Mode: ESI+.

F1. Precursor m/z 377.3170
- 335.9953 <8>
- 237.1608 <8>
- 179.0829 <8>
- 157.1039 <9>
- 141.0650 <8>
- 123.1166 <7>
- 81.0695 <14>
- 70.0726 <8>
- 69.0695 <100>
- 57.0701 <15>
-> Composition C28H41+; not identified further. Likely class: Steroids and steroid derivatives. (p = 0.96). RT = 202 s.
Peak formulas, by exact mass: 237.1608: C18H21+ (loss of C10H20) | 123.1166: C9H15+ | 81.0695: C6H9+ | 69.0695: C5H9+ | 57.0701: C4H9+

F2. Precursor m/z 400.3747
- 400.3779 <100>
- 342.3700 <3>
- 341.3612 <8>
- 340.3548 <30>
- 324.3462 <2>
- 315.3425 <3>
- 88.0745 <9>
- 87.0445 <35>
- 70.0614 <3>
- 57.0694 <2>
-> Composition C24H50NO3+; not identified further. (p = 0.97). RT = 188 s.
Structure candidates for C24H49NO3 [M+H]+, most likely first: 45% 2-[2-hydroxyethyl(octadecyl)amino]ethyl acetate, CCCCCCCCCCCCCCCCCCN(CCO)CCOC(C)=O | 55% not listed
Peak formulas, by exact mass: 400.3779: C24H50NO3+ precursor | 342.3700: C22H48NO+ (loss of C2H2O2) | 340.3548: C22H46NO+ (loss of C2H4O2) | 88.0745: C4H10NO+ | 87.0445: C4H7O2+ | 57.0694: C4H9+

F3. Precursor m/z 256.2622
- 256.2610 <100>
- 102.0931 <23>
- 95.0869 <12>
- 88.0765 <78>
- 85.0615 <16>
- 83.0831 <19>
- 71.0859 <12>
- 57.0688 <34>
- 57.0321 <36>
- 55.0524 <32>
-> Likely formula C16H33NO ([M+H]+, ion C16H34NO+). (p = 0.92). RT = 178 s.
Structure candidates for C16H33NO [M+H]+, most likely first: 43% Palmitamide, CCCCCCCCCCCCCCCC(N)=O | 57% not listed
Peak formulas, by exact mass: 256.2610: C16H34NO+ precursor | 88.0765: C4H10NO+ (loss of C12H24) | 71.0859: C5H11+ (loss of C11H23NO) | 57.0688: C4H9+ (loss of C12H25NO) | 57.0321: C3H5O+ (loss of C13H29N) | 55.0524: C4H7+

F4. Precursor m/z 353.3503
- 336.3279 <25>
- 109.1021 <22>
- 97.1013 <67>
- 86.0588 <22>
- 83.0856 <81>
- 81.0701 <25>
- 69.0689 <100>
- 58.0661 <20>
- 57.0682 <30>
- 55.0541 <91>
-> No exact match. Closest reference: N-(2-methylpropyl)octadeca-2,4,12-trienamide, CCCCCC=CCCCCCCC=CC=CC(O)=NCC(C)C ([M+NH4]+ 351.3370), shifted by +2.0157 (+H2). That gives C22H41NO ([M+NH4]+). Probably two more hydrogens (a reduced form); the site is not known. The link is tentative. RT = 161 s.
Peak formulas, by exact mass: 109.1021: C8H13+ | 97.1013: C7H13+ | 86.0588: C4H8NO+ | 83.0856: C6H11+ | 81.0701: C6H9+ | 69.0689: C5H9+ | 58.0661: C3H8N+ | 57.0682: C4H9+ | 55.0541: C4H7+

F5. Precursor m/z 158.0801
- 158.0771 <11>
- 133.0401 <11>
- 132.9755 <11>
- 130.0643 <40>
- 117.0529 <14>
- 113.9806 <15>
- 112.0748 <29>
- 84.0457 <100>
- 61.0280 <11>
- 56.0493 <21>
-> Composition C7H12NO3+; not identified further. (p = 0.98). RT = 42 s.
Peak formulas, by exact mass: 117.0529: C5H9O3+ (loss of C2H3N) | 112.0748: C6H10NO+ (loss of CH2O2) | 84.0457: C4H6NO+ (loss of C3H6O2) | 61.0280: C2H5O2+ (loss of C5H7NO) | 56.0493: C3H6N+ (loss of C4H6O3)

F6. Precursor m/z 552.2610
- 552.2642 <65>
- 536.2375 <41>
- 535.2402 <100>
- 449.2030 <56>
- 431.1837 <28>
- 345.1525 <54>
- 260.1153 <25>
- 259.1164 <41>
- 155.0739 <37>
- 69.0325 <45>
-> Composition C24H42NO13+; not identified further. Likely class: Carboxylic acids and derivatives. (p = 0.94). RT = 109 s.
Peak formulas, by exact mass: 552.2642: C24H42NO13+ precursor | 535.2402: C24H39O13+ (loss of NH3) | 345.1525: C16H25O8+ | 259.1164: C12H19O6+ | 69.0325: C4H5O+

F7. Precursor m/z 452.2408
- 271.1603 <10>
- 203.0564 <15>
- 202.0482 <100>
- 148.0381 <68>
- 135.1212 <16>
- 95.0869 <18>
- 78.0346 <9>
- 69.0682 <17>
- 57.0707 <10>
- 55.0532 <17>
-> Likely formula C27H33NO5 ([M+H]+, ion C27H34NO5+). Likely class: Steroids and steroid derivatives. (p = 0.91). RT = 163 s.
Structure candidates for C27H33NO5 [M+H]+, most likely first: 48% GERI-BP001, CC(=O)OC1CCC2(C)C3Cc4c(cc(-c5cccnc5)oc4=O)OC3(C)CCC2C1(C)C | 7% COC(=O)C1CCC2(C)C3Cc4c(cc(-c5cccnc5)oc4=O)OC3(C)CCC2C1(C)C | 45% not listed
Peak formulas, by exact mass: 202.0482: C11H8NO3+ | 148.0381: C8H6NO2+ | 95.0869: C7H11+ | 78.0346: C5H4N+ | 69.0682: C5H9+ | 57.0707: C4H9+ | 55.0532: C4H7+

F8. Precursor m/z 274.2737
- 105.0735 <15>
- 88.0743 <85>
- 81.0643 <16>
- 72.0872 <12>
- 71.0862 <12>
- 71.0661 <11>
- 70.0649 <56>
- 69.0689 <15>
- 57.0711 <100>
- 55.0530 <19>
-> Composition C16H36NO2+; not identified further. (p = 0.99). RT = 117 s.
Structure candidates, most likely first: 32% Lauryldiethanolamine, CCCCCCCCCCCCN(CCO)CCO as [M+H]+ | 5% 2-[2-ethyldecyl(2-hydroxyethyl)amino]ethanol, CCCCCCCCC(CC)CN(CCO)CCO as [M+H]+ | 4% Palmitic acid, CCCCCCCCCCCCCCCC(=O)O as [M+NH4]+ | 59% not listed
Peak formulas, by exact mass: 88.0743: C4H10NO+ (loss of C12H26O) | 71.0862: C5H11+ | 70.0649: C4H8N+ | 69.0689: C5H9+ | 57.0711: C4H9+ | 55.0530: C4H7+

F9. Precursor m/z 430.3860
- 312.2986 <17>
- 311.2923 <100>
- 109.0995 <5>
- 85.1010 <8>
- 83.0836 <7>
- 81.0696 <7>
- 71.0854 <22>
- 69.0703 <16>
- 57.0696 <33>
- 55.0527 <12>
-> Composition C25H52NO4+; not identified further. (p = 0.93). RT = 183 s.
Structure candidates for C25H52NO4 [M]+, most likely first: 36% bis(2-hydroxyethyl)-methyl-(2-octadecanoyloxyethyl)azanium, CCCCCCCCCCCCCCCCCC(=O)OCC[N+](C)(CCO)CCO | 64% not listed
Peak formulas, by exact mass: 311.2923: C20H39O2+ (loss of C5H13NO2) | 109.0995: C8H13+ | 85.1010: C6H13+ | 83.0836: C6H11+ | 81.0696: C6H9+ | 71.0854: C5H11+ | 69.0703: C5H9+ | 57.0696: C4H9+ | 55.0527: C4H7+

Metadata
Species: Antarctic bacteria
Instrument: Agilent QTOF
Treatment: untreated control
Medium: YEME
Project: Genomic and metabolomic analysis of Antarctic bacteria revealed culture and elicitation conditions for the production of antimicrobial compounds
